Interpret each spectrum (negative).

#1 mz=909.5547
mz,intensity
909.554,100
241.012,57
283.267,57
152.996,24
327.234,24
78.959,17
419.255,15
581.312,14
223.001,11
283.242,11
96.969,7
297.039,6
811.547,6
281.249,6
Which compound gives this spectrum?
Tentative: PI 40:6 (C49H83O13P, [M-H]-). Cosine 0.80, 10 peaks.
Annotated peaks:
- m/z 78.959 O3P-
- m/z 152.996 C3H6O5P-
- m/z 223.001 C6H8O7P-
- m/z 241.012 C6H10O8P-
- m/z 297.039 C9H14O9P-
- m/z 327.234 C22H31O2-
- m/z 581.312 C27H50O11P-
- m/z 909.554 precursor

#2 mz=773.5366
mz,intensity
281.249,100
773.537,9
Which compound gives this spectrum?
Ion C42H78O10P-, likely [M-H]- of C42H79O10P; structure open.
Annotated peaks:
- m/z 281.249 C18H33O2-
- m/z 773.537 precursor

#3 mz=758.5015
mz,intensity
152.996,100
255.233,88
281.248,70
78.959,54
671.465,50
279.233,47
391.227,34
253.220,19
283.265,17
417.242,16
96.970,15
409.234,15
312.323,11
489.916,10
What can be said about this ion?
PS 16:0_18:2, C40H74NO10P, [M-H]-; phosphatidylserine by its class-specific fragments.
Annotated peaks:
- m/z 78.959 O3P-
- m/z 96.970 H2O4P-
- m/z 152.996 C3H6O5P-
- m/z 255.233 C16H31O2-
- m/z 279.233 C18H31O2-
- m/z 281.248 C18H33O2-
- m/z 283.265 C18H35O2-
- m/z 417.242 C21H38O6P-
- m/z 671.465 C37H68O8P- loss of C3H5NO2

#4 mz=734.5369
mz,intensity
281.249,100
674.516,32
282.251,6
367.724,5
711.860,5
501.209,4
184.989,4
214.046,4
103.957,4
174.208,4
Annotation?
Ion C39H77NO9P-, likely [M+HCOO]- of C38H76NO7P; structure open. Class: Glycerophospholipids.
Annotated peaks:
- m/z 281.249 C18H33O2-
- m/z 674.516 C37H73NO7P- loss of C2H4O2

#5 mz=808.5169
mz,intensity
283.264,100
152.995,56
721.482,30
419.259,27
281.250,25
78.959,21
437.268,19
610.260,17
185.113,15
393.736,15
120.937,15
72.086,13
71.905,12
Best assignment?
[M-H]- of PS 38:5, C44H76NO10P.
Annotated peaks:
- m/z 78.959 O3P-
- m/z 152.995 C3H6O5P-
- m/z 281.250 C18H33O2-
- m/z 283.264 C18H35O2-
- m/z 437.268 C21H42O7P-
- m/z 721.482 C41H70O8P- loss of C3H5NO2

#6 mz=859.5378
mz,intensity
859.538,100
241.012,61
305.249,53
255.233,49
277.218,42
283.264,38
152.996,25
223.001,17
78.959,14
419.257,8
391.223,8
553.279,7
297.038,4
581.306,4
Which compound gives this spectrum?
Lipid: PI 36:3 (C45H81O13P, [M-H]-).
Annotated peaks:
- m/z 78.959 O3P-
- m/z 152.996 C3H6O5P-
- m/z 223.001 C6H8O7P-
- m/z 241.012 C6H10O8P-
- m/z 255.233 C16H31O2-
- m/z 277.218 C18H29O2-
- m/z 283.264 C18H35O2-
- m/z 297.038 C9H14O9P-
- m/z 305.249 C20H33O2-
- m/z 419.257 C21H40O6P-
- m/z 553.279 C25H46O11P-
- m/z 859.538 precursor

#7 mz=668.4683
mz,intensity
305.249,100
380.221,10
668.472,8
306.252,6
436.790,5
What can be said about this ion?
Ion C37H67NO7P-, likely [M-H]- of C37H68NO7P; structure open.
Annotated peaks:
- m/z 305.249 C20H33O2-
- m/z 380.221 C17H35NO6P-
- m/z 668.472 precursor

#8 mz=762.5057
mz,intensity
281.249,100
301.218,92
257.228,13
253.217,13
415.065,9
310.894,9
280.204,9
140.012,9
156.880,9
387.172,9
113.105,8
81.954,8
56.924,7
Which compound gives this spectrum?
Ion C43H73NO8P-, likely [M-H]- of C43H74NO8P; structure open.
Annotated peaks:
- m/z 140.012 C2H7NO4P-
- m/z 253.217 C16H29O2-
- m/z 257.228 C19H29-
- m/z 280.204 C13H31NO3P-
- m/z 281.249 C18H33O2-
- m/z 301.218 C20H29O2-
- m/z 387.172 C22H28O4P-

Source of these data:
Source: Homo sapiens
Mass spectrometer: Thermo Q Exactive Orbitrap
Preparation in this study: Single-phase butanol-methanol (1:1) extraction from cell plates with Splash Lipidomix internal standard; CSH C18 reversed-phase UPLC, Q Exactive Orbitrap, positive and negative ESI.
Strain: LNCaP AI
Material: LNCaP AI cells
Method: negative polarity, reversed-phase C18
Extract: butanol-methanol (1:1)
This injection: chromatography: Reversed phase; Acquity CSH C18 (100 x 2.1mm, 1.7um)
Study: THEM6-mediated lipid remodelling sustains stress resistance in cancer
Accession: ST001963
